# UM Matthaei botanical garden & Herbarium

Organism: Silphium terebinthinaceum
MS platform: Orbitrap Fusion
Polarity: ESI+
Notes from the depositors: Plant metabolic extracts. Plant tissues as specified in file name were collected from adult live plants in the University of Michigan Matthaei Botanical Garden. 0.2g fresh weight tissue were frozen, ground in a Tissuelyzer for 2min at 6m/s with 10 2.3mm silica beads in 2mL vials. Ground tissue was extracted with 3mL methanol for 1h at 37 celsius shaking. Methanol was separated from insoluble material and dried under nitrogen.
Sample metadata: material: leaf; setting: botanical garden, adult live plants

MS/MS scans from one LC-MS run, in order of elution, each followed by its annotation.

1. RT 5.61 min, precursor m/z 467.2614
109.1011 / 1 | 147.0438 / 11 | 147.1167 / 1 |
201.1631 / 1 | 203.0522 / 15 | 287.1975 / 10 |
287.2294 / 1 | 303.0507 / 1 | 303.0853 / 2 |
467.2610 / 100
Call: Ion C23H40NaO8+, likely [M+Na]+ of C23H40O8; structure open. Estimated probability 0.91.
Fragment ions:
- 109.1011 C8H13+
- 147.0438 C9H7O2+
- 147.1167 C11H15+
- 201.1631 C15H21+
- 203.0522 C6H12NaO6+
- 287.1975 C17H28NaO2+
- 467.2610 C23H40NaO8+ (precursor)

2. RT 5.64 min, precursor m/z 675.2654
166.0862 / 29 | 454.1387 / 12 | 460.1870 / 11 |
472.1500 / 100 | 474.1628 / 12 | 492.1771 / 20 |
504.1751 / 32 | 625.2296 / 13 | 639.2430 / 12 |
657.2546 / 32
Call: Ion C35H39N4O10+, likely [M+H]+ of C35H38N4O10; structure open. Class: Tetrapyrroles and derivatives. Estimated probability 0.99.
Fragment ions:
- 166.0862 C9H12NO2+
- 454.1387 C26H20N3O5+
- 460.1870 C26H26N3O5+
- 472.1500 C26H22N3O6+
- 474.1628 C23H26N2O9+•
- 492.1771 C26H26N3O7+
- 504.1751 C27H26N3O7+
- 625.2296 C34H33N4O8+
- 639.2430 C35H35N4O8+
- 657.2546 C35H37N4O9+

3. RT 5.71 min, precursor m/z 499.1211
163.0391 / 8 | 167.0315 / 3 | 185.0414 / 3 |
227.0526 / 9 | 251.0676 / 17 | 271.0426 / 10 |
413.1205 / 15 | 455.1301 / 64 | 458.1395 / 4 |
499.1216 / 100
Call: Ion C23H24NaO11+, likely [M+Na]+ of C23H24O11; structure open. Estimated probability 0.98.
Fragment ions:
- 163.0391 C9H7O3+
- 167.0315 C6H8NaO4+
- 185.0414 C6H10NaO5+
- 227.0526 C8H12NaO6+
- 251.0676 C14H12NaO3+
- 271.0426 C9H12NaO8+
- 413.1205 C20H22NaO8+
- 455.1301 C22H24NaO9+
- 499.1216 C23H24NaO11+ (precursor)
Ranked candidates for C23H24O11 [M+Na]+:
- O=C(O)CC(=O)OCC1OC(Oc2ccccc2COC(=O)c2ccccc2)C(O)C(O)C1O (in silico) 0.20
- other 0.80

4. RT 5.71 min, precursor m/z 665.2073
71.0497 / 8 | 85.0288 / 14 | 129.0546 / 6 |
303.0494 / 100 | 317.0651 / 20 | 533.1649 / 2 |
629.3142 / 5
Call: Ion C31H37O16+, likely [M+H]+ of C31H36O16; structure open. Class: Flavonoids. Estimated probability 0.96.
Fragment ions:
- 71.0497 C4H7O+
- 85.0288 C4H5O2+
- 129.0546 C6H9O3+
- 303.0494 C15H11O7+
- 317.0651 C16H13O7+

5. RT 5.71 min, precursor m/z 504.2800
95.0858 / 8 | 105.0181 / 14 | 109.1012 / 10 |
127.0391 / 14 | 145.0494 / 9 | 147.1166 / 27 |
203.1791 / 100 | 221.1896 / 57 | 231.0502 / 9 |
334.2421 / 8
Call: Ion C24H42NO10+, likely [M+NH4]+ of C24H38O10; structure open. Class: Prenol lipids. Estimated probability 0.98.
Fragment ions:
- 95.0858 C7H11+
- 105.0181 C3H5O4+
- 109.1012 C8H13+
- 127.0391 C6H7O3+
- 145.0494 C6H9O4+
- 147.1166 C11H15+
- 203.1791 C15H23+
- 221.1896 C15H25O+
- 231.0502 C9H11O7+

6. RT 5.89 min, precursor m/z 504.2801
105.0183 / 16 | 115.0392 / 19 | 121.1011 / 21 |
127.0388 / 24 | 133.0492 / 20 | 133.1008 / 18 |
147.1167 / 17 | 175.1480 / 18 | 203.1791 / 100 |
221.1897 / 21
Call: Ion C24H42NO10+, likely [M+NH4]+ of C24H38O10; structure open. Estimated probability 0.92.
Fragment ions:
- 105.0183 C3H5O4+
- 115.0392 C5H7O3+
- 121.1011 C9H13+
- 127.0388 C6H7O3+
- 133.0492 C5H9O4+
- 133.1008 C10H13+
- 147.1167 C11H15+
- 175.1480 C13H19+
- 203.1791 C15H23+
- 221.1897 C15H25O+

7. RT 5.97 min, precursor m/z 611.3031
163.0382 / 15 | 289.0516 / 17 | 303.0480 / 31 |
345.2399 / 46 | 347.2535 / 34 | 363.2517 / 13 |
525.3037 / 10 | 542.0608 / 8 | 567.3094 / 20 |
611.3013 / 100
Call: Ion C29H48NaO12+, likely [M+Na]+ of C29H48O12; structure open. Estimated probability 0.94.
Fragment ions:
- 163.0382 C9H7O3+
- 345.2399 C20H34NaO3+
- 525.3037 C26H46NaO9+
- 611.3013 C29H48NaO12+ (precursor)

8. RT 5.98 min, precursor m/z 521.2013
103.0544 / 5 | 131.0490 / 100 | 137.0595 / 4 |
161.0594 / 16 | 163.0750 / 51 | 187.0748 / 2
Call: Composition C26H33O11+; not identified further. Estimated probability 1.00.
Fragment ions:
- 103.0544 C8H7+
- 131.0490 C9H7O+
- 161.0594 C10H9O2+
- 163.0750 C10H11O2+

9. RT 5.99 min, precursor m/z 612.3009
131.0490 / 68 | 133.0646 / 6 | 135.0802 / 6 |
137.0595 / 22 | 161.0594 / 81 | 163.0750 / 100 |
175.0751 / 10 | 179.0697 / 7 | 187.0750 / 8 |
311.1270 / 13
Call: Ion C30H46NO12+, likely [M+NH4]+ of C30H42O12; structure open. Estimated probability 0.98.
Fragment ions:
- 131.0490 C9H7O+
- 133.0646 C9H9O+
- 135.0802 C9H11O+
- 137.0595 C8H9O2+
- 161.0594 C10H9O2+
- 163.0750 C10H11O2+
- 175.0751 C11H11O2+
- 179.0697 C10H11O3+
- 187.0750 C12H11O2+
- 311.1270 C19H19O4+

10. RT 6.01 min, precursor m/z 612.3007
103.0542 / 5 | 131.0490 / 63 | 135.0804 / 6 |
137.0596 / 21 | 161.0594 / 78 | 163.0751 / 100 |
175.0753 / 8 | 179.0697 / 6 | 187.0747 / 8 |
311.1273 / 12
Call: Ion C30H46NO12+, likely [M+NH4]+ of C30H42O12; structure open. Estimated probability 0.98.
Fragment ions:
- 103.0542 C8H7+
- 131.0490 C9H7O+
- 135.0804 C9H11O+
- 137.0596 C8H9O2+
- 161.0594 C10H9O2+
- 163.0751 C10H11O2+
- 175.0753 C11H11O2+
- 179.0697 C10H11O3+
- 187.0747 C12H11O2+
- 311.1273 C19H19O4+

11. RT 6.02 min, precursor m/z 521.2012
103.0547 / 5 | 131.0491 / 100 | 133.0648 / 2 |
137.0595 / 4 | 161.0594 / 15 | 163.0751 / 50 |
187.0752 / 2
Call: Composition C26H33O11+; not identified further. Estimated probability 1.00.
Fragment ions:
- 103.0547 C8H7+
- 131.0491 C9H7O+
- 137.0595 C8H9O2+
- 161.0594 C10H9O2+
- 163.0751 C10H11O2+

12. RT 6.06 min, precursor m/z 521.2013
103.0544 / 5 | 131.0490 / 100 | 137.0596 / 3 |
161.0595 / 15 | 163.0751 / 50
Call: Composition C26H33O11+; not identified further. Estimated probability 1.00.
Fragment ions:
- 103.0544 C8H7+
- 131.0490 C9H7O+
- 161.0595 C10H9O2+
- 163.0751 C10H11O2+

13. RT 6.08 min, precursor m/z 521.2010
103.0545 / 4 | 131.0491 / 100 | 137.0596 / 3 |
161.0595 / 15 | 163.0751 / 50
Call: Composition C26H33O11+; not identified further. Estimated probability 1.00.
Fragment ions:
- 103.0545 C8H7+
- 131.0491 C9H7O+
- 161.0595 C10H9O2+
- 163.0751 C10H11O2+

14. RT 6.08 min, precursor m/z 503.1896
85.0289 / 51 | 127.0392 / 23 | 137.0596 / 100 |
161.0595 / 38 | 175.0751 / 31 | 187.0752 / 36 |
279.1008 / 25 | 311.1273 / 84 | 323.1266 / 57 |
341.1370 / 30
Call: Composition C26H31O10+; not identified further. Estimated probability 1.00.
Fragment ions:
- 85.0289 C4H5O2+
- 127.0392 C6H7O3+
- 137.0596 C8H9O2+
- 161.0595 C10H9O2+
- 175.0751 C11H11O2+
- 187.0752 C12H11O2+
- 279.1008 C18H15O3+
- 311.1273 C19H19O4+

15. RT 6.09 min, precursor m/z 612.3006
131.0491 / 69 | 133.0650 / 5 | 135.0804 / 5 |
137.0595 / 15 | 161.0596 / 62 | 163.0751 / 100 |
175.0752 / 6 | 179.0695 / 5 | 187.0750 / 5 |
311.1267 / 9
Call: Ion C30H46NO12+, likely [M+NH4]+ of C30H42O12; structure open. Estimated probability 0.98.
Fragment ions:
- 131.0491 C9H7O+
- 133.0650 C9H9O+
- 135.0804 C9H11O+
- 137.0595 C8H9O2+
- 161.0596 C10H9O2+
- 163.0751 C10H11O2+
- 175.0752 C11H11O2+
- 179.0695 C10H11O3+
- 187.0750 C12H11O2+
- 311.1267 C19H19O4+

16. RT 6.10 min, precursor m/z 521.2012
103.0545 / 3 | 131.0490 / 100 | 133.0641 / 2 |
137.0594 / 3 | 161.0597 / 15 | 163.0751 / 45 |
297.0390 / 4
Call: Composition C26H33O11+; not identified further. Estimated probability 1.00.
Fragment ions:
- 131.0490 C9H7O+
- 161.0597 C10H9O2+
- 163.0751 C10H11O2+

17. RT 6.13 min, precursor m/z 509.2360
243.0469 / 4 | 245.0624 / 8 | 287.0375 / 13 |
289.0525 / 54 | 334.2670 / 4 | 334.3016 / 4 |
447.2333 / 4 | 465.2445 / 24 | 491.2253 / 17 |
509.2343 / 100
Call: Ion C24H38NaO10+, likely [M+Na]+ of C24H38O10; structure open. Estimated probability 0.95.
Fragment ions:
- 243.0469 C8H12NaO7+
- 245.0624 C8H14NaO7+
- 287.0375 C9H12NaO9+
- 289.0525 C9H14NaO9+
- 465.2445 C23H38NaO8+
- 491.2253 C24H36NaO9+
- 509.2343 C24H38NaO10+ (precursor)

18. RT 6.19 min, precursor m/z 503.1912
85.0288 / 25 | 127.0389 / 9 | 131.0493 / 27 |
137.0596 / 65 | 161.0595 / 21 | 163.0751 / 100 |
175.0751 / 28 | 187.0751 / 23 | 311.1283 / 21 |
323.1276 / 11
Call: Composition C26H31O10+; not identified further. Estimated probability 0.99.
Fragment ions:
- 85.0288 C4H5O2+
- 127.0389 C6H7O3+
- 131.0493 C9H7O+
- 137.0596 C8H9O2+
- 161.0595 C10H9O2+
- 163.0751 C10H11O2+
- 175.0751 C11H11O2+
- 187.0751 C12H11O2+
- 311.1283 C19H19O4+
- 323.1276 C20H19O4+

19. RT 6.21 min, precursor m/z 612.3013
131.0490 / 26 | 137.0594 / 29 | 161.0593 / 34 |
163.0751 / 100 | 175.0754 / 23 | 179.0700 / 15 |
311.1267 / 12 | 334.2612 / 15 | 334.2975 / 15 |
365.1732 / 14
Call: Ion C30H46NO12+, likely [M+NH4]+ of C30H42O12; structure open. Estimated probability 0.96.
Fragment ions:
- 131.0490 C9H7O+
- 137.0594 C8H9O2+
- 161.0593 C10H9O2+
- 163.0751 C10H11O2+
- 175.0754 C11H11O2+
- 179.0700 C10H11O3+
- 311.1267 C19H19O4+

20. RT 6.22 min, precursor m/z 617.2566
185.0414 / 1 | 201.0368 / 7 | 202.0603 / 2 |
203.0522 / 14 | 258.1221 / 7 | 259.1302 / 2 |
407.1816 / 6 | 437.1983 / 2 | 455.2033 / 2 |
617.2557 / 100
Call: Level 3: related to the [M+Na]+ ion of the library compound, COc1ccc(C(OC2OC(CO)C(O)C(O)C2O)C(CO)Oc2ccc(C=CCO)cc2OC)cc1O, with +C4H8 (+56.0626 Da). That gives C30H42O12 ([M+Na]+). The formula is firmer than the structure.
Fragment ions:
- 185.0414 C6H10NaO5+
- 201.0368 C6H10NaO6+
- 202.0603 C10H11NaO3+•
- 203.0522 C6H12NaO6+
- 258.1221 C14H19NaO3+•
- 407.1816 C23H28NaO5+
- 437.1983 C17H34NaO11+
- 617.2557 C30H42NaO12+ (precursor)

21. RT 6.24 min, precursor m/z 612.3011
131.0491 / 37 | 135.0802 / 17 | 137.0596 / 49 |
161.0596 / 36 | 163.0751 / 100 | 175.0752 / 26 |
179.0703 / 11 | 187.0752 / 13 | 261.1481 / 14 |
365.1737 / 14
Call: Ion C30H46NO12+, likely [M+NH4]+ of C30H42O12; structure open. Estimated probability 0.96.
Fragment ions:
- 131.0491 C9H7O+
- 135.0802 C9H11O+
- 137.0596 C8H9O2+
- 161.0596 C10H9O2+
- 163.0751 C10H11O2+
- 175.0752 C11H11O2+
- 179.0703 C10H11O3+
- 187.0752 C12H11O2+
- 261.1481 C16H21O3+

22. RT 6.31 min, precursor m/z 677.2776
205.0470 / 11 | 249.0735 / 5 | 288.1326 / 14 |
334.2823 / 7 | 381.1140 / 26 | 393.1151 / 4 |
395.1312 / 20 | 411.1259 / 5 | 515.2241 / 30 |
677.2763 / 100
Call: Ion C32H46NaO14+, likely [M+Na]+ of C32H46O14; structure open. Estimated probability 0.96.
Fragment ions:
- 205.0470 C9H10NaO4+
- 249.0735 C11H14NaO5+
- 288.1326 C15H21NaO4+•
- 393.1151 C17H22NaO9+
- 395.1312 C17H24NaO9+
- 411.1259 C17H24NaO10+
- 515.2241 C26H36NaO9+
- 677.2763 C32H46NaO14+ (precursor)

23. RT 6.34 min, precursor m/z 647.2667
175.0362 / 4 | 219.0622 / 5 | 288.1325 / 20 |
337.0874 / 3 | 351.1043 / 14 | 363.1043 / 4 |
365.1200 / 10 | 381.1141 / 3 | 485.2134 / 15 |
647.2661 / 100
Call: Ion C31H44NaO13+, likely [M+Na]+ of C31H44O13; structure open. Estimated probability 0.96.
Fragment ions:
- 175.0362 C8H8NaO3+
- 219.0622 C10H12NaO4+
- 288.1325 C15H21NaO4+•
- 351.1043 C15H20NaO8+
- 363.1043 C16H20NaO8+
- 365.1200 C16H22NaO8+
- 485.2134 C25H34NaO8+
- 647.2661 C31H44NaO13+ (precursor)

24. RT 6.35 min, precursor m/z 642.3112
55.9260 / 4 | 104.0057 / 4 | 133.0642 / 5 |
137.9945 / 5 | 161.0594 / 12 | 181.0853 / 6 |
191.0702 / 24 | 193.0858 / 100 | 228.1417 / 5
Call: Ion C31H48NO13+, likely [M+NH4]+ of C31H44O13; structure open. Estimated probability 0.94.
Fragment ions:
- 133.0642 C9H9O+
- 161.0594 C10H9O2+
- 181.0853 C10H13O3+
- 191.0702 C11H11O3+
- 193.0858 C11H13O3+

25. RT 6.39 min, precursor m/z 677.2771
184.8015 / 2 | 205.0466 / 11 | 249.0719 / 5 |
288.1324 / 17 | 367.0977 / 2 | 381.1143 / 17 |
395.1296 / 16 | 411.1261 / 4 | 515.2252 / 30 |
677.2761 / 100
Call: Ion C32H46NaO14+, likely [M+Na]+ of C32H46O14; structure open. Estimated probability 0.97.
Fragment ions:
- 205.0466 C9H10NaO4+
- 288.1324 C15H21NaO4+•
- 411.1261 C17H24NaO10+
- 515.2252 C26H36NaO9+
- 677.2761 C32H46NaO14+ (precursor)

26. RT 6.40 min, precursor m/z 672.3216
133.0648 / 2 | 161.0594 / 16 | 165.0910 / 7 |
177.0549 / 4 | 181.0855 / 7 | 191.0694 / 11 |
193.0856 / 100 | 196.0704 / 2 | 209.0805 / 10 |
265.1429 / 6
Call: Ion C32H50NO14+, likely [M+NH4]+ of C32H46O14; structure open. Estimated probability 0.96.
Fragment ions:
- 161.0594 C10H9O2+
- 165.0910 C10H13O2+
- 181.0855 C10H13O3+
- 191.0694 C11H11O3+
- 193.0856 C11H13O3+
- 209.0805 C11H13O4+
- 265.1429 C15H21O4+

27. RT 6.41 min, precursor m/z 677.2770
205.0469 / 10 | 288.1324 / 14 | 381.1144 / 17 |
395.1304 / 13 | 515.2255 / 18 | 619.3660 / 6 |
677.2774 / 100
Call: Ion C32H46NaO14+, likely [M+Na]+ of C32H46O14; structure open. Estimated probability 0.98.
Fragment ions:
- 205.0469 C9H10NaO4+
- 288.1324 C15H21NaO4+•
- 381.1144 C16H22NaO9+
- 395.1304 C17H24NaO9+
- 515.2255 C26H36NaO9+
- 677.2774 C32H46NaO14+ (precursor)

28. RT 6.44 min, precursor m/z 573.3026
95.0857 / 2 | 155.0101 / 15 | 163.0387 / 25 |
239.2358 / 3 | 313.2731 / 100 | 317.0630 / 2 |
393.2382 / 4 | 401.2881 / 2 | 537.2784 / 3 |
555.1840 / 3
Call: [M+H]+ of LPI 16:0, C25H49O12P. Estimated probability 0.94.
Fragment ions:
- 155.0101 C3H8O5P+
- 163.0387 C9H7O3+
- 313.2731 C19H37O3+

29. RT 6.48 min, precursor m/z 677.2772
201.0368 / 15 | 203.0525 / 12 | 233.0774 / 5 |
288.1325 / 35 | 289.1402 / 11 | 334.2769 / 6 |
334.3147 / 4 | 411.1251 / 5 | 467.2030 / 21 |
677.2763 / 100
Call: Ion C32H46NaO14+, likely [M+Na]+ of C32H46O14; structure open. Estimated probability 0.96.
Fragment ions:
- 201.0368 C6H10NaO6+
- 203.0525 C6H12NaO6+
- 233.0774 C11H14NaO4+
- 288.1325 C15H21NaO4+•
- 289.1402 C15H22NaO4+
- 411.1251 C17H24NaO10+
- 467.2030 C25H32NaO7+
- 677.2763 C32H46NaO14+ (precursor)

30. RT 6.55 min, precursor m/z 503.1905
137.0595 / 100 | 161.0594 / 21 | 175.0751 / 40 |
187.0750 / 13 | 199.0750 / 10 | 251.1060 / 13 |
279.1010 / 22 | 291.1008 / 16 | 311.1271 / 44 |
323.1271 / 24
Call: Composition C26H31O10+; not identified further. Estimated probability 1.00.
Fragment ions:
- 137.0595 C8H9O2+
- 161.0594 C10H9O2+
- 175.0751 C11H11O2+
- 187.0750 C12H11O2+
- 199.0750 C13H11O2+
- 251.1060 C17H15O2+
- 279.1010 C18H15O3+
- 291.1008 C19H15O3+
- 311.1271 C19H19O4+
- 323.1271 C20H19O4+

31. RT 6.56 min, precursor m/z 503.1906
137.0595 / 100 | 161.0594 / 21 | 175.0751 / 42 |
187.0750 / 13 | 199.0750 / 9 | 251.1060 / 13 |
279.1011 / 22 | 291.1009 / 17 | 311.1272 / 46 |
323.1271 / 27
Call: Composition C26H31O10+; not identified further. Estimated probability 1.00.
Fragment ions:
- 137.0595 C8H9O2+
- 161.0594 C10H9O2+
- 175.0751 C11H11O2+
- 187.0750 C12H11O2+
- 199.0750 C13H11O2+
- 251.1060 C17H15O2+
- 279.1011 C18H15O3+
- 291.1009 C19H15O3+
- 311.1272 C19H19O4+
- 323.1271 C20H19O4+

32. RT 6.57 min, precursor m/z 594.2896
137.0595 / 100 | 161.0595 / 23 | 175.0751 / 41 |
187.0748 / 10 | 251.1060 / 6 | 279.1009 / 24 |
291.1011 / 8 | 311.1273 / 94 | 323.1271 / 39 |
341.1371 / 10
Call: Ion C30H44NO11+, likely [M+NH4]+ of C30H40O11; structure open. Class: 2-arylbenzofuran flavonoids. Estimated probability 0.98.
Fragment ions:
- 137.0595 C8H9O2+
- 161.0595 C10H9O2+
- 175.0751 C11H11O2+
- 187.0748 C12H11O2+
- 251.1060 C17H15O2+
- 279.1009 C18H15O3+
- 291.1011 C19H15O3+
- 311.1273 C19H19O4+
- 323.1271 C20H19O4+
Ranked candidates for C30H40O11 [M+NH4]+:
- CCCCOCC=Cc1cc(OC)c2c(c1)C(CO)C(c1ccc(OC3OC(CO)C(O)C(O)C3O)c(OC)c1)O2 (in silico) 0.12
- other 0.88

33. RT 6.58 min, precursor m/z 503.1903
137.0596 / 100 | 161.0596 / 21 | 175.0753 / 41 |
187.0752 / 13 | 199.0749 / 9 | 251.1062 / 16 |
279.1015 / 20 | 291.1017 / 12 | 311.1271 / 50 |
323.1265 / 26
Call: Composition C26H31O10+; not identified further. Estimated probability 1.00.
Fragment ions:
- 137.0596 C8H9O2+
- 161.0596 C10H9O2+
- 175.0753 C11H11O2+
- 187.0752 C12H11O2+
- 199.0749 C13H11O2+
- 251.1062 C17H15O2+
- 279.1015 C18H15O3+
- 291.1017 C19H15O3+
- 311.1271 C19H19O4+

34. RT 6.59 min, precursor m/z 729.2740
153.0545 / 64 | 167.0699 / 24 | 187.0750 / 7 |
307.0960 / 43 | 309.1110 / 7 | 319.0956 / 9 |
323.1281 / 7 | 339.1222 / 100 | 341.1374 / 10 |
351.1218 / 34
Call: Composition C37H45O15+; not identified further. Estimated probability 0.92.
Fragment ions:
- 153.0545 C8H9O3+
- 167.0699 C9H11O3+
- 187.0750 C12H11O2+
- 307.0960 C19H15O4+
- 309.1110 C19H17O4+
- 319.0956 C20H15O4+
- 323.1281 C20H19O4+
- 339.1222 C20H19O5+
- 341.1374 C20H21O5+
- 351.1218 C21H19O5+

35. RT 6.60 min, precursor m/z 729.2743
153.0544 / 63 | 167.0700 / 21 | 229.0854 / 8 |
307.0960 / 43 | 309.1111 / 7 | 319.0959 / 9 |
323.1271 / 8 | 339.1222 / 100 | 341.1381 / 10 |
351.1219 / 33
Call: Composition C37H45O15+; not identified further. Estimated probability 0.92.
Fragment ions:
- 153.0544 C8H9O3+
- 167.0700 C9H11O3+
- 229.0854 C14H13O3+
- 307.0960 C19H15O4+
- 309.1111 C19H17O4+
- 319.0959 C20H15O4+
- 323.1271 C20H19O4+
- 339.1222 C20H19O5+
- 341.1381 C20H21O5+
- 351.1219 C21H19O5+

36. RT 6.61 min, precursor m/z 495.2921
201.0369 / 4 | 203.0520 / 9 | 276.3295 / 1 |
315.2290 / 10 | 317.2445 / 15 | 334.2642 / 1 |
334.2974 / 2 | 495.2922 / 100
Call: Ion C25H44NaO8+, likely [M+Na]+ of C25H44O8; structure open. Estimated probability 0.98.
Fragment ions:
- 201.0369 C6H10NaO6+
- 203.0520 C6H12NaO6+
- 315.2290 C19H32NaO2+
- 317.2445 C19H34NaO2+
- 495.2922 C25H44NaO8+ (precursor)

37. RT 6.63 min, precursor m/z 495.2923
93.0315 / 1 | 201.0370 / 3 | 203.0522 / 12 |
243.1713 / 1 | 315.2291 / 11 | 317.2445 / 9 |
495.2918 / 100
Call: Ion C25H44NaO8+, likely [M+Na]+ of C25H44O8; structure open. Estimated probability 0.99.
Fragment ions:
- 93.0315 C4H6NaO+
- 201.0370 C6H10NaO6+
- 203.0522 C6H12NaO6+
- 243.1713 C15H24NaO+
- 315.2291 C19H32NaO2+
- 317.2445 C19H34NaO2+
- 495.2918 C25H44NaO8+ (precursor)

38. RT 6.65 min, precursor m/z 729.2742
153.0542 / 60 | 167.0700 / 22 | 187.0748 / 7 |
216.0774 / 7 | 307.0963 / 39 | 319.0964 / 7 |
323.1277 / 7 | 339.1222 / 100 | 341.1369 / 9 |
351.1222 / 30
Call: Composition C37H45O15+; not identified further. Estimated probability 0.92.
Fragment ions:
- 153.0542 C8H9O3+
- 167.0700 C9H11O3+
- 187.0748 C12H11O2+
- 307.0963 C19H15O4+
- 319.0964 C20H15O4+
- 323.1277 C20H19O4+
- 339.1222 C20H19O5+
- 351.1222 C21H19O5+
